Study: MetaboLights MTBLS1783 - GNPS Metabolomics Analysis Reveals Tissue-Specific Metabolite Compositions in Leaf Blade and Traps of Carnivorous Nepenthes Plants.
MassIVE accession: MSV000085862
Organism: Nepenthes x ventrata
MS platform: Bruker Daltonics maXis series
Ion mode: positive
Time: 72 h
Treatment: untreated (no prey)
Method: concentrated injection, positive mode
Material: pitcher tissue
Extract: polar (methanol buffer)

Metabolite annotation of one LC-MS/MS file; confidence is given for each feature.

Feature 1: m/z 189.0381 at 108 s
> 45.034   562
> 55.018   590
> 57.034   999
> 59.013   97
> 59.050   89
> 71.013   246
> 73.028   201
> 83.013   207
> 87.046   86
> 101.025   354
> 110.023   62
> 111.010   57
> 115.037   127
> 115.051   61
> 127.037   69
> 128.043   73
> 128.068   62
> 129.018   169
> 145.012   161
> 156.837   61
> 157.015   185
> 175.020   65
Likely formula C7H8O6 ([M+H]+, ion C7H9O6+). Estimated probability 0.91.
Chance of each structure for C7H8O6 [M+H]+: 5-(1-hydroxy-2-methoxyethyl)oxolane-2,3,4-trione, COCC(O)C1OC(=O)C(=O)C1=O: 5%; COC1=C(O)C(=O)OC1C(=O)CO (in silico): 4%; COC(=O)C1OC(=O)C(O)=C1OC (in silico): 4%; none of these: 87%
Peak formulas, by exact mass: 145.012 C5H5O5+ (loss of C2H4O); 129.018 C5H5O4+ (loss of C2H4O2); 83.013 C4H3O2+; 73.028 C3H5O2+; 71.013 C3H3O2+; 59.013 C2H3O2+; 57.034 C3H5O+; 55.018 C3H3O+; 45.034 C2H5O+

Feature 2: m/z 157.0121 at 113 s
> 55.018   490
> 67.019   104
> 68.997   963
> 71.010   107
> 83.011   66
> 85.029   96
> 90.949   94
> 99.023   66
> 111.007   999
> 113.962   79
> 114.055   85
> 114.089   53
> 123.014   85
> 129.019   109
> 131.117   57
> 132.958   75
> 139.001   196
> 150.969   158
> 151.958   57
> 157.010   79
Ion formula C6H5O5+; adduct and structure open. May be an in-source fragment. Estimated probability 1.00.
Peak formulas, by exact mass: 129.019 C5H5O4+ (loss of CO); 111.007 C5H3O3+ (loss of CH2O2); 85.029 C4H5O2+ (loss of C2O3); 68.997 C3HO2+ (loss of C3H4O3); 55.018 C3H3O+

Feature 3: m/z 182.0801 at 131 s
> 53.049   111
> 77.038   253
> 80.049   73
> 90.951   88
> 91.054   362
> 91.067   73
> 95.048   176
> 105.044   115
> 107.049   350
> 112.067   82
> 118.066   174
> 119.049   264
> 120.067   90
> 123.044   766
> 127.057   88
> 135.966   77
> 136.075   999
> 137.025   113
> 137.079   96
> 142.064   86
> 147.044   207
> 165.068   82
[M+H]+ of C9H11NO3. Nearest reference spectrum Tyrosine, C(c1ccc(O)cc1)C(N)C(=O)O; the fit is partial, so an isomer is as likely. (Organic acids and derivatives / Carboxylic acids and derivatives).
Peak formulas, by exact mass: 147.044 C9H7O2+ (loss of H2O + NH3); 136.075 C8H10NO+ (loss of CH2O2); 123.044 C7H7O2+ (loss of C2H5NO); 119.049 C8H7O+ (loss of CH5NO2); 118.066 C8H8N+ (loss of CH2O2 + H2O); 107.049 C7H7O+ (loss of C2H5NO2); 91.054 C7H7+ (loss of C2H5NO3); 77.038 C6H5+

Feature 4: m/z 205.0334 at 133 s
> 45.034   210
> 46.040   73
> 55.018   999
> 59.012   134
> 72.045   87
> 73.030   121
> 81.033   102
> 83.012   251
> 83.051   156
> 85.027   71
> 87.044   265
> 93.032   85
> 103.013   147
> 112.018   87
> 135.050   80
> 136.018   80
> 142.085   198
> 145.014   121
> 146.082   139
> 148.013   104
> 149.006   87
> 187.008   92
Ion formula C7H9O7+; adduct and structure open. Estimated probability 0.93.
Peak formulas, by exact mass: 87.044 C4H7O2+; 83.012 C4H3O2+; 81.033 C5H5O+; 59.012 C2H3O2+; 55.018 C3H3O+; 45.034 C2H5O+

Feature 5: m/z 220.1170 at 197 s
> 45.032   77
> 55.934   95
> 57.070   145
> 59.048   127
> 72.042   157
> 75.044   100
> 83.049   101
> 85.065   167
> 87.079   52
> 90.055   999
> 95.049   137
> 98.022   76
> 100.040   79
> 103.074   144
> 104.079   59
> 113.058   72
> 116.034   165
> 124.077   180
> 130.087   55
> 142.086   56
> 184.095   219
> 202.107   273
Tentative: pantothenic acid (C9H17NO5, [M+H]+), CC(C)(CO)C(O)C(=O)NCCC(=O)O, or a close isomer. Class: Organooxygen compounds.
Peak formulas, by exact mass: 202.107 C9H16NO4+ (loss of H2O); 142.086 C7H12NO2+ (loss of C2H6O3); 130.087 C6H12NO2+ (loss of C3H6O3); 116.034 C4H6NO3+; 103.074 C5H11O2+; 95.049 C6H7O+; 90.055 C3H8NO2+; 85.065 C5H9O+; 83.049 C5H7O+; 59.048 C3H7O+; 57.070 C4H9+

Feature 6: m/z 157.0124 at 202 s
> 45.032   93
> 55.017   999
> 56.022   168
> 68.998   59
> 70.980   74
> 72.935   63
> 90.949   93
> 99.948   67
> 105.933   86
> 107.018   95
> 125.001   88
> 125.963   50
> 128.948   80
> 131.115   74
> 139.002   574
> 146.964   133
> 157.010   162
Likely formula C6H4O5 ([M+H]+, ion C6H5O5+). Estimated probability 0.93.
Peak formulas, by exact mass: 55.017 C3H3O+

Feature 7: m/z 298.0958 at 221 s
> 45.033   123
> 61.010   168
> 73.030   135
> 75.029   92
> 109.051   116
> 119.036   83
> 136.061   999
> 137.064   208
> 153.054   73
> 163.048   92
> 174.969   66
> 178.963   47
Tentative: 5'-methylthioadenosine (C11H15N5O3S, [M+H]+), CSCC1OC(n2cnc3c(N)ncnc32)C(O)C1O, or a close isomer. Class: 5-deoxyribonucleosides.
Peak formulas, by exact mass: 136.061 C5H6N5+; 61.010 C2H5S+

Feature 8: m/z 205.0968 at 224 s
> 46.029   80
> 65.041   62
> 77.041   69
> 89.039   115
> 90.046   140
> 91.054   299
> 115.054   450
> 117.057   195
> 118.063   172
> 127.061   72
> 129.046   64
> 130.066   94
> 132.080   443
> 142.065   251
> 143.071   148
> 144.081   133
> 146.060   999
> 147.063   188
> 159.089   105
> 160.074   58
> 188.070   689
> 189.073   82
Formula C11H12N2O2, ion [M+H]+. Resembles Tryptophan (NC(Cc1c[nH]c2ccccc12)C(=O)O) but not peak for peak; possibly an isomer. Class: Indoles and derivatives.
Peak formulas, by exact mass: 188.070 C11H10NO2+ (loss of NH3); 146.060 C9H8NO+ (loss of C2H5NO); 144.081 C10H10N+ (loss of CH3NO2); 142.065 C10H8N+ (loss of CH5NO2); 132.080 C9H10N+ (loss of C2H3NO2); 130.066 C9H8N+ (loss of C2H5NO2); 117.057 C8H7N+•; 115.054 C9H7+ (loss of C2H6N2O2); 91.054 C7H7+

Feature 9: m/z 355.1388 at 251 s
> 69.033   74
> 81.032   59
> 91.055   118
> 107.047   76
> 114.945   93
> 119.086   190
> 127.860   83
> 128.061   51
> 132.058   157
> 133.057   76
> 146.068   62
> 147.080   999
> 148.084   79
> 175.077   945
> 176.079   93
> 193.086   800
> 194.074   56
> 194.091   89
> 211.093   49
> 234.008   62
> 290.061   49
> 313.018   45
Not annotated.

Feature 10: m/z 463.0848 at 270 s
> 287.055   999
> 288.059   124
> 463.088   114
Ion formula C21H19O12+; adduct and structure open. Class: Flavonoids. Estimated probability 0.99.
Chance of each structure: O=C(O)C1OC(Oc2cc3c(O)cc(O)cc3[o+]c2-c2ccc(O)c(O)c2)C(O)C(O)C1O as [M]+: 10%; O=C(O)C1OC(Oc2cc(O)c3cc(O)c(-c4ccc(O)c(O)c4)[o+]c3c2)C(O)C(O)C1O as [M]+: 5%; Luteolin 7-glucuronide, O=C(O)C1OC(Oc2cc(O)c3c(=O)cc(-c4ccc(O)c(O)c4)oc3c2)C(O)C(O)C1O as [M+H]+: 4%; none of these: 81%
Peak formulas, by exact mass: 463.088 precursor; 287.055 C15H11O6+

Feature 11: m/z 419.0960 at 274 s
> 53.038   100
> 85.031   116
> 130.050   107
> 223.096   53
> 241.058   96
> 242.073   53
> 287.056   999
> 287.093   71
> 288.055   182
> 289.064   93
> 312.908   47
Ion formula C20H19O10+; adduct and structure open. Class: Flavonoids. Estimated probability 0.97.
Peak formulas, by exact mass: 287.056 C15H11O6+; 223.096 C12H15O4+; 53.038 C4H5+

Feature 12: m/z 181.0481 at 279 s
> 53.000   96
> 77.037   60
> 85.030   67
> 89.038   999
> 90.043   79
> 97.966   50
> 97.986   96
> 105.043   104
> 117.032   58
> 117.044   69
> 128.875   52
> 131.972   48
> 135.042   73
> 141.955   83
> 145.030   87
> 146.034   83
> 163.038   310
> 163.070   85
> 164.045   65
Likely formula C9H8O4 ([M+H]+, ion C9H9O4+). Estimated probability 0.92.
Chance of each structure for C9H8O4 [M+H]+: Caffeic acid, O=C(O)C=Cc1ccc(O)c(O)c1: 39%; none of these: 61%
Peak formulas, by exact mass: 89.038 C7H5+ (loss of C2H4O4)
